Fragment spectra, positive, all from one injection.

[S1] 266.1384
148.112 [17.0%] = C10H14N+ loss of C4H6O4
160.111 [17.7%] = C11H14N+ loss of C3H6O4
165.113 [6.3%]
178.124 [5.6%]
192.138 [29.5%] = C12H18NO+ loss of C2H2O3
206.118 [29.1%] = C12H16NO2+ loss of C2H4O2
220.133 [47.0%] = C13H18NO2+ loss of CH2O2
221.135 [5.9%]
248.128 [11.7%] = C14H18NO3+ loss of H2O
266.138 [100.0%] = C14H20NO4+ (precursor)
Result: Level 2: C14H19NO4 | [M+H]+ | COCC(=O)N(c1c(C)cccc1C)C(C)C(=O)O. Observed at 3.0 min.

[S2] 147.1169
104.954 [4.0%]
105.069 [9.5%] = C8H9+ loss of C3H6
119.085 [15.0%] = C9H11+ loss of C2H4
123.924 [3.3%]
123.963 [13.8%]
129.997 [3.8%]
132.094 [5.7%] = C10H12+•
145.101 [5.0%]
147.117 [100.0%] = C11H15+ (precursor)
Result: The ion is C11H15+. Observed at 8.0 min.

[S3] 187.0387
115.054 [2.3%] = C9H7+ loss of C2O3
131.049 [29.8%] = C9H7O+ loss of C2O2
133.066 [1.8%]
159.044 [11.8%] = C10H7O2+ loss of CO
185.057 [2.0%]
187.039 [100.0%] = C11H7O3+ (precursor)
Result: The ion is C11H7O3+. Likely class: Coumarins and derivatives. Observed at 5.5 min.

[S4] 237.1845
81.070 [100.0%] = C6H9+ loss of C9H16O2
121.046 [20.0%]
123.080 [13.6%] = C8H11O+ loss of C7H14O
159.108 [11.4%]
161.132 [55.9%] = C12H17+ loss of C3H8O2
173.130 [9.5%]
176.148 [11.8%]
179.138 [10.9%]
219.174 [39.1%] = C15H23O+ loss of H2O
220.181 [11.4%] = C15H24O+•
Result: The ion is C15H25O2+. Observed at 5.2 min.
Possible structures (probability): Capsidiol, C=C(C)C1CC=C2C(O)CC(O)C(C)C2(C)C1 as [M+H]+: 0.37; CC1CC(O)C2C1CC1C(O)CC2(C)OC1(C)C as [M+H-H2O]+: 0.06; not listed: 0.57

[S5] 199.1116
129.070 [7.3%] = C10H9+ loss of C4H6O
145.065 [4.6%] = C10H9O+ loss of C4H6
157.064 [21.8%] = C11H9O+ loss of C3H6
158.072 [8.4%] = C11H10O+•
169.064 [4.8%] = C12H9O+ loss of C2H6
170.072 [5.0%] = C12H10O+•
171.080 [11.2%] = C12H11O+ loss of C2H4
171.117 [4.3%] = C13H15+ loss of CO
184.088 [11.5%] = C13H12O+•
199.112 [100.0%] = C14H15O+ (precursor)
Result: The ion is C14H15O+. Observed at 4.6 min.

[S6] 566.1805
267.054 [5.0%]
283.045 [6.9%]
287.075 [6.2%] = C12H15O8+
296.096 [4.8%]
310.111 [9.5%]
338.105 [14.5%]
345.066 [9.0%] = C20H10FN2O3+
376.147 [5.3%] = C19H20F2N3O3+ loss of C4H6N4O5
507.176 [5.7%] = C22H26FN5O8+•
566.183 [100.0%] = C23H26F2N7O8+ (precursor)
Result: C23H26F2N7O8+ fits the precursor and fragments; [M+H]+ of C23H25F2N7O8. Structure not assigned. Observed at 7.8 min.

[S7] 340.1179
264.066 [2.4%]
282.076 [2.1%] = C16H12NO4+ loss of C3H6O
284.054 [5.1%] = C15H10NO5+ loss of C4H8
307.080 [1.4%]
308.089 [2.7%]
310.071 [27.7%] = C17H12NO5+ loss of C2H6
311.072 [3.6%]
324.084 [1.4%]
325.095 [5.7%]
340.118 [100.0%] = C19H18NO5+ (precursor)
Result: Ion C19H18NO5+, likely [M+H]+ of C19H17NO5; structure open. Observed at 5.9 min.
Possible structures for C19H17NO5 [M+H]+ (probability): COc1c(O)ccc2c(=O)c3c(O)cc4c(c3[nH]c12)C=CC(C)(C)O4: 0.20; Citracridone III, Cn1c2c(O)c(O)ccc2c(=O)c2c(O)cc3c(c21)C=CC(C)(C)O3: 0.05; not listed: 0.75

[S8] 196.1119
161.040 [4.7%]
167.073 [6.4%]
170.043 [6.8%]
180.081 [18.4%] = C13H10N+ loss of CH4
181.089 [100.0%] = C13H11N+•
182.093 [10.1%]
193.056 [5.9%]
196.112 [94.9%] = C14H14N+ (precursor)
Result: Ion C14H14N+, likely [M+H]+ of C14H13N; structure open. Observed at 5.8 min.

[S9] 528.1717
127.039 [8.9%] = C6H7O3+
175.041 [12.5%]
217.089 [7.6%]
227.071 [6.2%]
245.081 [100.0%] = C14H13O4+
246.078 [9.0%]
273.077 [6.5%]
287.090 [5.8%] = C16H15O5+
493.136 [42.6%]
494.140 [11.9%]
Result: Ion C23H30NO13+, likely [M+NH4]+ of C23H26O13; structure open. Likely class: Coumarins and derivatives. Observed at 2.9 min.
Possible structures for C23H26O13 [M+NH4]+ (probability): CC1(C)Oc2ccc3ccc(=O)oc3c2C(O)C1OC1OC(COC(=O)CC(=O)O)C(O)C(O)C1O (in silico): 0.16; not listed: 0.84

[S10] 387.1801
105.069 [100.0%] = C8H9+
106.073 [9.7%]
121.065 [27.1%] = C8H9O+
129.054 [7.1%] = C6H9O3+
147.062 [5.2%]
267.123 [5.1%] = C14H19O5+ loss of C8H8O
387.180 [12.4%] = C22H27O6+ (precursor)
Result: Ion C22H27O6+, likely [M+H]+ of C22H26O6; structure open. Observed at 5.3 min.
Possible structures for C22H26O6 [M+H]+ (probability): Cc1ccc(C2OC3COC(c4ccc(C)cc4)OC3C(C(O)CO)O2)cc1: 0.51; Cc1ccc(C2OCC(C3OC(c4ccc(C)cc4)OC3C(O)CO)O2)cc1: 0.05; Cc1ccc(C2OCC(C(O)C(O)C3COC(c4ccc(C)cc4)O3)O2)cc1: 0.04; not listed: 0.40

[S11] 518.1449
230.045 [5.3%] = C12H8NO4+
259.048 [17.1%] = C13H9NO5+•
273.063 [22.2%] = C14H11NO5+•
274.070 [100.0%] = C14H12NO5+
275.073 [8.7%]
507.496 [6.5%]
515.224 [4.4%]
518.141 [18.2%] = C28H24NO9+ (precursor)
Result: Ion C28H24NO9+, likely [M+H]+ of C28H23NO9; structure open. Likely class: Quinolines and derivatives. Observed at 5.1 min.
Possible structures for C28H23NO9 [M+H]+ (probability): COc1cc(O)c2c(=O)c3ccc(O)c(OC4c5c(ccc6ccc(=O)oc56)OC(C)(C)C4O)c3[nH]c2c1: 0.25; Cn1c2cc(O)cc(O)c2c(=O)c2ccc(O)c(OC3c4c(ccc5ccc(=O)oc45)OC(C)(C)C3O)c21 (in silico): 0.03; not listed: 0.72

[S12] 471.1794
131.049 [16.7%] = C9H7O+
175.038 [34.9%] = C10H7O3+
189.055 [58.8%] = C11H9O3+
203.070 [33.7%] = C12H11O3+
255.101 [12.6%] = C16H15O3+
269.116 [22.8%] = C17H17O3+
283.134 [12.6%]
297.147 [22.6%] = C19H21O3+ loss of C10H6O3
349.072 [15.8%]
471.180 [100.0%] = C29H27O6+ (precursor)
Result: Ion C29H27O6+, likely [M+H]+ of C29H26O6; structure open. Likely class: Coumarins and derivatives. Observed at 6.7 min.

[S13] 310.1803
105.033 [88.3%] = C7H5O+
106.036 [8.4%]
121.065 [73.2%] = C8H9O+ loss of C12H15NO
122.067 [7.8%]
189.126 [9.3%]
190.130 [4.8%]
242.117 [100.0%] = C15H16NO2+ loss of C5H8
243.120 [16.2%]
310.180 [31.3%] = C20H24NO2+ (precursor)
Result: The ion is C20H24NO2+. Observed at 6.6 min.

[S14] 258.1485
144.081 [13.6%] = C10H10N+ loss of C6H10O2
172.076 [26.6%] = C11H10NO+ loss of C5H10O
202.086 [87.8%] = C12H12NO2+ loss of C4H8
203.089 [12.2%]
258.148 [100.0%] = C16H20NO2+ (precursor)
Result: Ion C16H20NO2+, likely [M+H]+ of C16H19NO2; structure open. Likely class: Quinolines and derivatives. Observed at 6.3 min.
Possible structures for C16H19NO2 [M+H]+ (probability): 4-methoxy-1-methyl-3-(3-methylbut-2-enyl)quinolin-2-one, COc1c(CC=C(C)C)c(=O)n(C)c2ccccc12: 0.31; not listed: 0.69

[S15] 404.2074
105.070 [100.0%] = C8H9+
119.047 [4.1%]
121.065 [60.6%] = C8H9O+
122.070 [7.3%]
129.053 [10.2%]
147.065 [6.0%] = C6H11O4+
267.121 [41.0%] = C14H19O5+ loss of C8H11NO
387.179 [70.3%] = C22H27O6+ loss of NH3
388.185 [12.8%]
Result: Ion C22H30NO6+, likely [M+NH4]+ of C22H26O6; structure open. Observed at 5.4 min.
Possible structures for C22H26O6 [M+NH4]+ (probability): Cc1ccc(C2OC3COC(c4ccc(C)cc4)OC3C(C(O)CO)O2)cc1: 0.47; Cc1cccc(C2OC3COC(c4cccc(C)c4)OC3C(C(O)CO)O2)c1: 0.06; Cc1ccccc1C1OC2COC(c3ccccc3C)OC2C(C(O)CO)O1: 0.05; Cc1ccc(C2OCC(C3OC(c4ccc(C)cc4)OC3C(O)CO)O2)cc1: 0.04; not listed: 0.38

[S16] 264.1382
103.054 [6.6%] = C8H7+ loss of C10H11NO
131.049 [100.0%] = C9H7O+ loss of C9H11N
132.052 [10.0%]
134.096 [12.8%] = C9H12N+ loss of C9H6O
264.138 [64.6%] = C18H18NO+ (precursor)
Result: The ion is C18H18NO+. Observed at 6.3 min.

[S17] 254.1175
105.034 [100.0%] = C7H5O+ loss of C9H11NO
106.036 [6.1%]
254.117 [68.1%] = C16H16NO2+ (precursor)
Result: The ion is C16H16NO2+. Observed at 4.4 min.

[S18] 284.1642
180.080 [17.8%] = C13H10N+ loss of C5H12O2
181.088 [83.0%] = C13H11N+•
182.092 [11.6%]
196.111 [100.0%] = C14H14N+ loss of C4H8O2
197.115 [16.6%]
224.106 [19.7%] = C15H14NO+ loss of C3H8O
238.160 [19.3%] = C17H20N+ loss of CH2O2
266.154 [70.5%] = C18H20NO+ loss of H2O
267.158 [16.0%]
284.164 [10.2%] = C18H22NO2+ (precursor)
Result: Ion C18H22NO2+, likely [M+H]+ of C18H21NO2; structure open. Observed at 5.8 min.

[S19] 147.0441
88.954 [4.7%]
91.056 [3.9%]
105.034 [4.7%] = C7H5O+ loss of C2H2O
119.050 [26.9%] = C8H7O+ loss of CO
119.089 [4.5%]
128.954 [4.5%]
147.044 [100.0%] = C9H7O2+ (precursor)
Result: The ion is C9H7O2+. Observed at 2.9 min.

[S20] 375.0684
147.044 [35.2%] = C9H7O2+
148.048 [4.6%]
169.026 [8.1%] = C9H6NaO2+
183.024 [3.9%]
211.020 [10.7%] = C7H8NaO6+ loss of C9H8O3
229.031 [91.7%] = C7H10NaO7+ loss of C9H6O2
230.034 [11.6%]
309.081 [4.5%]
373.153 [4.1%]
375.068 [100.0%] = C16H16NaO9+ (precursor)
Result: Ion C16H16NaO9+, likely [M+Na]+ of C16H16O9; structure open. Observed at 2.9 min.
Possible structures for C16H16O9 [M+Na]+ (probability): COC(=O)C(CC(=O)O)C(OC(=O)C=Cc1ccc(O)cc1)C(=O)O (in silico): 0.10; COC(=O)CC(C(=O)O)C(OC(=O)C=Cc1ccc(O)cc1)C(=O)O: 0.09; not listed: 0.81

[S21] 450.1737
113.020 [17.9%] = C3H6NaO3+
170.089 [3.2%]
288.121 [66.0%] = C14H19NNaO4+ loss of C6H10O5
289.121 [6.4%]
450.174 [100.0%] = C20H29NNaO9+ (precursor)
Result: Ion C20H29NNaO9+, likely [M+Na]+ of C20H29NO9; structure open. Observed at 3.0 min.

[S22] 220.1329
135.068 [18.8%] = C8H9NO+•
152.070 [100.0%] = C8H10NO2+ loss of C5H8
153.072 [6.1%]
201.162 [8.1%]
Result: Ion C13H18NO2+, likely [M+H]+ of C13H17NO2; structure open. Observed at 5.6 min.
Possible structures for C13H17NO2 [M+H]+ (probability): CC(C)=CCOc1ccc(C(C)=NO)cc1: 0.06; (NE)-N-[1-(4-cyclopentyloxyphenyl)ethylidene]hydroxylamine, CC(=NO)c1ccc(OC2CCCC2)cc1: 0.04; not listed: 0.90

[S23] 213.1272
128.062 [4.7%] = C10H8+•
145.064 [5.8%] = C10H9O+ loss of C5H8
155.085 [4.6%] = C12H11+ loss of C3H6O
169.066 [4.4%]
171.081 [11.2%] = C12H11O+ loss of C3H6
172.089 [9.0%] = C12H12O+•
181.101 [4.9%] = C14H13+ loss of CH4O
183.079 [6.9%]
198.104 [15.6%] = C14H14O+•
213.128 [100.0%] = C15H17O+ (precursor)
Result: The ion is C15H17O+. Observed at 6.0 min.

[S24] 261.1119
177.054 [11.3%] = C10H9O3+ loss of C5H8O
205.049 [100.0%] = C11H9O4+ loss of C4H8
206.053 [6.4%]
261.112 [64.7%] = C15H17O4+ (precursor)
Result: Ion C15H17O4+, likely [M+H]+ of C15H16O4; structure open. Observed at 5.3 min.

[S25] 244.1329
134.061 [9.0%]
188.070 [100.0%] = C11H10NO2+ loss of C4H8
189.073 [8.8%]
244.133 [91.5%] = C15H18NO2+ (precursor)
Result: Ion C15H18NO2+, likely [M+H]+ of C15H17NO2; structure open. Likely class: Quinolines and derivatives. Observed at 4.9 min.
Possible structures for C15H17NO2 [M+H]+ (probability): Cn1c(=O)c2c(c3ccccc31)OC(C)(C)CC2: 0.20; not listed: 0.80

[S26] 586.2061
270.041 [11.4%]
272.057 [9.5%]
273.063 [10.9%] = C14H11NO5+•
274.070 [17.9%] = C14H12NO5+
285.061 [32.4%] = C12H13O8+
286.070 [100.0%] = C15H12NO5+
298.066 [9.8%]
341.133 [19.6%] = C27H17+
342.134 [69.1%] = C19H20NO5+
586.207 [42.5%] = C33H32NO9+ (precursor)
Result: Ion C33H32NO9+, likely [M+H]+ of C33H31NO9; structure open. Likely class: Quinolines and derivatives. Observed at 6.8 min.

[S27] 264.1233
159.045 [7.1%]
175.039 [13.1%] = C10H7O3+ loss of C4H11NO
187.041 [6.1%]
187.077 [6.4%]
192.139 [9.2%] = C12H18NO+ loss of C2O3
206.118 [8.9%] = C12H16NO2+ loss of C2H2O2
220.133 [13.8%] = C13H18NO2+ loss of CO2
229.086 [100.0%] = C14H13O3+ loss of H2O + NH3
230.088 [15.2%]
245.081 [5.4%]
Result: Ion C14H18NO4+, likely [M+NH4]+ of C14H14O4; structure open. Observed at 2.9 min.

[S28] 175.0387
91.054 [1.1%] = C7H7+ loss of C3O3
119.049 [3.3%] = C8H7O+ loss of C2O2
147.044 [18.2%] = C9H7O2+ loss of CO
148.047 [1.5%]
175.039 [100.0%] = C10H7O3+ (precursor)
Result: The ion is C10H7O3+. Observed at 5.4 min.

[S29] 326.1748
105.033 [100.0%] = C7H5O+
121.065 [14.1%] = C8H9O+
172.088 [5.5%]
187.111 [38.5%] = C13H15O+ loss of C7H9NO2
188.117 [5.6%]
205.122 [12.4%] = C13H17O2+ loss of C7H7NO
280.154 [4.2%]
308.165 [76.7%] = C20H22NO2+ loss of H2O
309.169 [16.6%]
326.175 [27.2%] = C20H24NO3+ (precursor)
Result: Ion C20H24NO3+, likely [M+H]+ of C20H23NO3; structure open. Observed at 5.3 min.

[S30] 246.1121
175.039 [19.3%] = C10H7O3+ loss of C4H9N
187.039 [7.3%] = C11H7O3+ loss of C3H9N
229.086 [100.0%] = C14H13O3+ loss of NH3
230.092 [12.2%]
Result: The ion is C14H16NO3+. Likely class: Coumarins and derivatives. Observed at 5.5 min.
Possible structures (probability): Seselin, CC1(C)C=Cc2c(ccc3ccc(=O)oc23)O1 as [M+NH4]+: 0.10; 3-amino-2,2-dimethyl-3,4-dihydropyrano[3,2-g]chromen-8-one, CC1(C)Oc2cc3oc(=O)ccc3cc2CC1N as [M+H]+: 0.08; 2,2-dimethylpyrano[3,2-h]chromen-9-one, CC1(C)C=Cc2ccc3ccc(=O)oc3c2O1 as [M+NH4]+: 0.04; angenomalin, C=C(C)C1Cc2c(ccc3ccc(=O)oc23)O1 as [M+NH4]+: 0.03; not listed: 0.75

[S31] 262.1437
131.048 [31.7%] = C9H7O+ loss of C6H13NO2
159.041 [4.6%]
161.057 [4.7%]
189.054 [100.0%] = C11H9O3+ loss of C4H11N
190.057 [11.5%]
243.105 [4.6%]
245.117 [96.8%] = C15H17O3+ loss of NH3
246.119 [14.1%]
Result: The ion is C15H20NO3+. This ion alone may not settle the call. Observed at 6.3 min.

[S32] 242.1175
105.034 [48.3%] = C7H5O+ loss of C8H11NO
121.066 [83.5%] = C8H9O+ loss of C7H7NO
131.050 [29.6%] = C9H7O+ loss of C6H9NO
159.043 [7.5%]
189.055 [46.0%]
201.006 [6.9%]
201.052 [20.1%]
209.175 [9.8%]
213.053 [18.8%]
242.117 [100.0%] = C15H16NO2+ (precursor)
Result: The ion is C15H16NO2+. Observed at 6.6 min.

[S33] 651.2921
335.128 [5.1%] = C21H19O4+
336.127 [4.1%]
337.106 [13.2%] = C20H17O5+
337.141 [100.0%] = C19H22NaO4+
338.136 [13.8%] = C17H22O7+•
487.229 [4.1%] = C25H36NaO8+ loss of C13H8
Result: The ion is C38H44NaO8+. Observed at 4.8 min.

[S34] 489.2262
131.048 [10.1%] = C9H7O+
188.071 [12.1%]
189.054 [75.0%] = C11H9O3+
190.056 [5.4%]
203.068 [11.0%]
229.083 [11.3%]
244.130 [17.6%]
245.117 [100.0%] = C15H17O3+
246.119 [13.2%]
272.055 [5.0%]
Result: The ion is C30H33O6+. Observed at 6.3 min.

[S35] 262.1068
203.070 [25.7%] = C12H11O3+ loss of C2H5NO
204.074 [4.7%]
212.045 [7.1%]
227.068 [6.0%]
230.056 [4.1%]
245.080 [100.0%] = C14H13O4+ loss of NH3
246.084 [14.5%]
Result: The ion is C14H16NO4+. Observed at 3.8 min.

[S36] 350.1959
143.070 [6.7%] = C7H11O3+
148.112 [80.2%] = C10H14N+
206.118 [56.6%] = C12H16NO2+ loss of C7H12O3
234.111 [19.3%]
266.138 [100.0%] = C14H20NO4+ loss of C5H8O
267.139 [9.4%]
290.177 [10.5%]
318.170 [55.6%] = C18H24NO4+ loss of CH4O
319.175 [12.7%]
350.194 [12.4%] = C19H28NO5+ (precursor)
Result: Ion C19H28NO5+, likely [M+H]+ of C19H27NO5; structure open. Likely class: Carboxylic acids and derivatives. Observed at 6.9 min.

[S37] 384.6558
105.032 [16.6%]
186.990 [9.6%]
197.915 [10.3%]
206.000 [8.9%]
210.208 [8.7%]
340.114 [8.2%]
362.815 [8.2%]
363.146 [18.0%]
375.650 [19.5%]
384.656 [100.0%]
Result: Not annotated. Observed at 3.6 min.

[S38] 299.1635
147.044 [6.8%] = C9H7O2+ loss of C10H16O
175.039 [100.0%] = C10H7O3+ loss of C9H16
176.041 [15.4%]
189.054 [14.2%] = C11H9O3+ loss of C8H14
203.070 [17.1%] = C12H11O3+ loss of C7H12
217.086 [21.5%] = C13H13O3+ loss of C6H10
229.085 [9.4%] = C14H13O3+ loss of C5H10
243.101 [8.6%] = C15H15O3+ loss of C4H8
299.164 [31.6%] = C19H23O3+ (precursor)
Result: [M+H]+ of C19H22O3. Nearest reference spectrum 8-geranylumbelliferone, CC(C)=CCCC(C)=CCc1c(O)ccc2ccc(=O)oc12; the fit is partial, so an isomer is as likely. The isomer ostruthin (CC(C)=CCCC(C)=CCc1cc2ccc(=O)oc2cc1O) fits about as well. Observed at 6.9 min.

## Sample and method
Species: Citrus sinensis
Instrument: maXis 4G
Preparation in this study: Ethanol extraction of leaf, budwood and root tissue; LC-MS/MS on a Bruker maXis 4G qTOF; ethanol blanks run on plates.
This injection: genotype: rootstock 897 (Cleo x Flying Dragon Trifoliate); disease rating: 1; extract: ethanol; material: Roots; setting: orchard grove; strain: Ruby Red scion
Study: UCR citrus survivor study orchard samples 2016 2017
